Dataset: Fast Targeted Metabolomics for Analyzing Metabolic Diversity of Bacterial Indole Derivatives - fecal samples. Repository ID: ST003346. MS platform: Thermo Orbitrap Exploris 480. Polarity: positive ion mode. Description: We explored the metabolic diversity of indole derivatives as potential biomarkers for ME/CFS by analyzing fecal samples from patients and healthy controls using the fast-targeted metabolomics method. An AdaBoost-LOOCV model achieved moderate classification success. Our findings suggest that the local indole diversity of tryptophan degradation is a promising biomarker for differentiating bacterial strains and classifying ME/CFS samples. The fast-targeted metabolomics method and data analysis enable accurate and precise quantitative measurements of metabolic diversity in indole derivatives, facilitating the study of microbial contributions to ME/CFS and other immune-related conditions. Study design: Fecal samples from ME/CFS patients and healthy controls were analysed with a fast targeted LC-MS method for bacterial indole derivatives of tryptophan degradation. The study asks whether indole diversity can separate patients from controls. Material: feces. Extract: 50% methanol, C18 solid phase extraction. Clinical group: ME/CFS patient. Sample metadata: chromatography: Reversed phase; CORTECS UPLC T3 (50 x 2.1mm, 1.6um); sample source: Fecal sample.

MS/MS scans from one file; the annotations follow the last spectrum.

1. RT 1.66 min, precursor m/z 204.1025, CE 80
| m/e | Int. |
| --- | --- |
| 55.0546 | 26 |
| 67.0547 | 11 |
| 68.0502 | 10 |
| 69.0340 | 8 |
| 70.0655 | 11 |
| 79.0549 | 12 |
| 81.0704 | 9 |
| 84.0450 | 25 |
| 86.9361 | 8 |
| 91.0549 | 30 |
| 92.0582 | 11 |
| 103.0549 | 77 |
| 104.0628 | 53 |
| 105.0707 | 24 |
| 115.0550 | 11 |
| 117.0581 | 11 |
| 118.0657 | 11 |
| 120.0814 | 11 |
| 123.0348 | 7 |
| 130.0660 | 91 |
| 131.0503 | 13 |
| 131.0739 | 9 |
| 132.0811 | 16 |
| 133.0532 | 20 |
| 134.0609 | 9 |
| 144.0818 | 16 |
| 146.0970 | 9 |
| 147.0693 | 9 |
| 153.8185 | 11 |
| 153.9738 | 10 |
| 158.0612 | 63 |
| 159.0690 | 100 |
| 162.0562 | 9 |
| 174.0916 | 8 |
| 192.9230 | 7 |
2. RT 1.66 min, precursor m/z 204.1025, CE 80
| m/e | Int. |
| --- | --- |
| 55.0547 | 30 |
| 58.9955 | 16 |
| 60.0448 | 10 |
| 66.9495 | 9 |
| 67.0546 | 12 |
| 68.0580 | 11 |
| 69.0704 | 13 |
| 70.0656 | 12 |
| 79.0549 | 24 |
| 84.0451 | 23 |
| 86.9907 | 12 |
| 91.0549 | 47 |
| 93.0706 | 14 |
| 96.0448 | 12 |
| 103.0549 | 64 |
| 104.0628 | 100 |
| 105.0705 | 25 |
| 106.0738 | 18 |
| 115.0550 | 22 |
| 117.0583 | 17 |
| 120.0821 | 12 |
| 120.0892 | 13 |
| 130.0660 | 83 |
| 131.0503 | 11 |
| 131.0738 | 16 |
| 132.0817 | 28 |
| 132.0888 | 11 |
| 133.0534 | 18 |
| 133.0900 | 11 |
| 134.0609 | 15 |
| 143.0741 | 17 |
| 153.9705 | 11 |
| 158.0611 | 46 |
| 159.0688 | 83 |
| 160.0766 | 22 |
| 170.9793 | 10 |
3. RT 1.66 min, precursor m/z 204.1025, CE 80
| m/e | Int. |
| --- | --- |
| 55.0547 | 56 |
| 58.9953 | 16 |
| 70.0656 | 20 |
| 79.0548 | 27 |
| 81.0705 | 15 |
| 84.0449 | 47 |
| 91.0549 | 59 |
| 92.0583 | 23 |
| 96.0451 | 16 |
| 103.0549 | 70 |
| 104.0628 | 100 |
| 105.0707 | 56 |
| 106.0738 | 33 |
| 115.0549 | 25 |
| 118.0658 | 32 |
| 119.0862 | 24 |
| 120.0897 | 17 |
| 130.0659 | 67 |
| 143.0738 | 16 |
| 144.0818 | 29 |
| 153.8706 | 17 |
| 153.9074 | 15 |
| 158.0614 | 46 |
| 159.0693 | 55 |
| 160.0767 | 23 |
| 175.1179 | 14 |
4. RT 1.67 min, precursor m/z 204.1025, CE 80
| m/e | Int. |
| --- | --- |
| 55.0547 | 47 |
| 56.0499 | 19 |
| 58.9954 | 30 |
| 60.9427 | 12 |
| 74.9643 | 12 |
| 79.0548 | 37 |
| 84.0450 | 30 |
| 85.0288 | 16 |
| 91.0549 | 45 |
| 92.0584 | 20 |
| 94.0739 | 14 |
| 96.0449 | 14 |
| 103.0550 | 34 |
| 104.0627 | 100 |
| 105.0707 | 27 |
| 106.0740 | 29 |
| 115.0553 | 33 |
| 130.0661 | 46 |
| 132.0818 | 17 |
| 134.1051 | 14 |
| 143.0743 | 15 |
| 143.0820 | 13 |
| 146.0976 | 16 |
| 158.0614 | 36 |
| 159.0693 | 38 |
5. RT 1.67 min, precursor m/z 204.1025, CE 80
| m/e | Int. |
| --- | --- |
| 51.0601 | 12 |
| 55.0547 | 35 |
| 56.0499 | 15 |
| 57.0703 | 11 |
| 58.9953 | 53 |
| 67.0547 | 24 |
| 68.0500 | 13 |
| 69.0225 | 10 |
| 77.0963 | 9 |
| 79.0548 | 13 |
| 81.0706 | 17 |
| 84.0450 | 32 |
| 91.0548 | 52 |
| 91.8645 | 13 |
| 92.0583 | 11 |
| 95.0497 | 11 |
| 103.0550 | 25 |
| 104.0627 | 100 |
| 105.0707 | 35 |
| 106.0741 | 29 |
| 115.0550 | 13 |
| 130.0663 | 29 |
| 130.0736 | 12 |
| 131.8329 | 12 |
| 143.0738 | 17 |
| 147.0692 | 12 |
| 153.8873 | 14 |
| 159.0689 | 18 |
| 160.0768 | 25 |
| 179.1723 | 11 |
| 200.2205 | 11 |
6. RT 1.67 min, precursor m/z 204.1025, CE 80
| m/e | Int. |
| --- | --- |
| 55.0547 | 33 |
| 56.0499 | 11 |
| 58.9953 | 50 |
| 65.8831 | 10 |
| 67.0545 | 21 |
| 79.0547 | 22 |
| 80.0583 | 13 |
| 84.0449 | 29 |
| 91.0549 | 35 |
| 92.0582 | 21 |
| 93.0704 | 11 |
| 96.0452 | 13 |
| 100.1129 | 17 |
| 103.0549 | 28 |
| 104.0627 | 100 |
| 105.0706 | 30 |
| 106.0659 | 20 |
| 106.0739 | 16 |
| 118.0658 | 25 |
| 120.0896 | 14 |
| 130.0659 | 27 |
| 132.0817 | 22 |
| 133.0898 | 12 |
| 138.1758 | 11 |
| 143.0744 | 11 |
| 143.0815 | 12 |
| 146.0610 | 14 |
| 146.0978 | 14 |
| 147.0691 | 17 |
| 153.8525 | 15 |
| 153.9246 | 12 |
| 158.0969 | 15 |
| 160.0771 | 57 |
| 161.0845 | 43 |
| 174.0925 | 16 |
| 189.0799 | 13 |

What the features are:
1 (204.1025): Composition C12H14NO2+; not identified further.
Assigned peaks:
m/z 55.0546 C4H7+
m/z 67.0547 C5H7+
m/z 68.0502 C4H6N+
m/z 69.0340 C4H5O+
m/z 70.0655 C4H8N+
m/z 79.0549 C6H7+
m/z 81.0704 C6H9+
m/z 84.0450 C4H6NO+
m/z 91.0549 C7H7+
m/z 103.0549 C8H7+
m/z 104.0628 C8H8+•
m/z 105.0707 C8H9+
m/z 115.0550 C9H7+
m/z 117.0581 C8H7N+•
m/z 118.0657 C8H8N+
m/z 120.0814 C8H10N+
m/z 130.0660 C9H8N+
m/z 131.0503 C9H7O+
m/z 132.0811 C9H10N+
m/z 133.0532 C8H7NO+•
m/z 134.0609 C8H8NO+
m/z 144.0818 C10H10N+
m/z 146.0970 C10H12N+
m/z 158.0612 C10H8NO+
m/z 159.0690 C10H9NO+•
m/z 162.0562 C9H8NO2+
m/z 174.0916 C11H12NO+
2 (204.1025): Composition C12H14NO2+; not identified further. Estimated probability 1.00.
Assigned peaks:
m/z 55.0547 C4H7+
m/z 60.0448 C2H6NO+
m/z 67.0546 C5H7+
m/z 69.0704 C5H9+
m/z 70.0656 C4H8N+
m/z 79.0549 C6H7+
m/z 84.0451 C4H6NO+
m/z 91.0549 C7H7+
m/z 93.0706 C7H9+
m/z 96.0448 C5H6NO+
m/z 103.0549 C8H7+
m/z 104.0628 C8H8+•
m/z 105.0705 C8H9+
m/z 115.0550 C9H7+
m/z 117.0583 C8H7N+•
m/z 120.0821 C8H10N+
m/z 130.0660 C9H8N+
m/z 131.0503 C9H7O+
m/z 131.0738 C9H9N+•
m/z 132.0817 C9H10N+
m/z 133.0534 C8H7NO+•
m/z 133.0900 C9H11N+•
m/z 134.0609 C8H8NO+
m/z 143.0741 C10H9N+•
m/z 158.0611 C10H8NO+
m/z 159.0688 C10H9NO+•
m/z 160.0766 C10H10NO+
3 (204.1025): Composition C12H14NO2+; not identified further. Estimated probability 0.97.
Assigned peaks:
m/z 55.0547 C4H7+
m/z 70.0656 C4H8N+
m/z 79.0548 C6H7+
m/z 81.0705 C6H9+
m/z 84.0449 C4H6NO+
m/z 91.0549 C7H7+
m/z 96.0451 C5H6NO+
m/z 103.0549 C8H7+
m/z 104.0628 C8H8+•
m/z 105.0707 C8H9+
m/z 115.0549 C9H7+
m/z 118.0658 C8H8N+
m/z 119.0862 C9H11+
m/z 130.0659 C9H8N+
m/z 143.0738 C10H9N+•
m/z 144.0818 C10H10N+
m/z 158.0614 C10H8NO+
m/z 159.0693 C10H9NO+•
m/z 160.0767 C10H10NO+
4 (204.1025): Composition C12H14NO2+; not identified further. Estimated probability 0.95.
Assigned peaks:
m/z 55.0547 C4H7+
m/z 56.0499 C3H6N+
m/z 79.0548 C6H7+
m/z 84.0450 C4H6NO+
m/z 85.0288 C4H5O2+
m/z 91.0549 C7H7+
m/z 96.0449 C5H6NO+
m/z 103.0550 C8H7+
m/z 104.0627 C8H8+•
m/z 105.0707 C8H9+
m/z 115.0553 C9H7+
m/z 130.0661 C9H8N+
m/z 132.0818 C9H10N+
m/z 143.0743 C10H9N+•
m/z 146.0976 C10H12N+
m/z 158.0614 C10H8NO+
m/z 159.0693 C10H9NO+•
5 (204.1025): Composition C12H14NO2+; not identified further. Estimated probability 0.95.
Assigned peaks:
m/z 55.0547 C4H7+
m/z 56.0499 C3H6N+
m/z 57.0703 C4H9+
m/z 67.0547 C5H7+
m/z 68.0500 C4H6N+
m/z 79.0548 C6H7+
m/z 81.0706 C6H9+
m/z 84.0450 C4H6NO+
m/z 91.0548 C7H7+
m/z 95.0497 C6H7O+
m/z 103.0550 C8H7+
m/z 104.0627 C8H8+•
m/z 105.0707 C8H9+
m/z 115.0550 C9H7+
m/z 130.0663 C9H8N+
m/z 143.0738 C10H9N+•
m/z 147.0692 C9H9NO+•
m/z 159.0689 C10H9NO+•
m/z 160.0768 C10H10NO+
6 (204.1025): Composition C12H14NO2+; not identified further.
Candidates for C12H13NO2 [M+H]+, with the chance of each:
7-(Dimethylamino)-4-methylcoumarin, Cc1cc(=O)oc2cc(N(C)C)ccc12 (0.12)
1,2,3,5-tetramethylisoindole-4,7-dione, CC1=CC(=O)c2c(c(C)n(C)c2C)C1=O (0.03)
not listed (0.85)
Assigned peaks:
m/z 55.0547 C4H7+
m/z 56.0499 C3H6N+
m/z 67.0545 C5H7+
m/z 79.0547 C6H7+
m/z 84.0449 C4H6NO+
m/z 91.0549 C7H7+
m/z 93.0704 C7H9+
m/z 96.0452 C5H6NO+
m/z 103.0549 C8H7+
m/z 104.0627 C8H8+•
m/z 105.0706 C8H9+
m/z 118.0658 C8H8N+
m/z 130.0659 C9H8N+
m/z 132.0817 C9H10N+
m/z 133.0898 C9H11N+•
m/z 143.0744 C10H9N+•
m/z 146.0610 C9H8NO+
m/z 146.0978 C10H12N+
m/z 147.0691 C9H9NO+•
m/z 158.0969 C11H12N+
m/z 160.0771 C10H10NO+
m/z 161.0845 C10H11NO+•
m/z 174.0925 C11H12NO+
m/z 189.0799 C11H11NO2+•
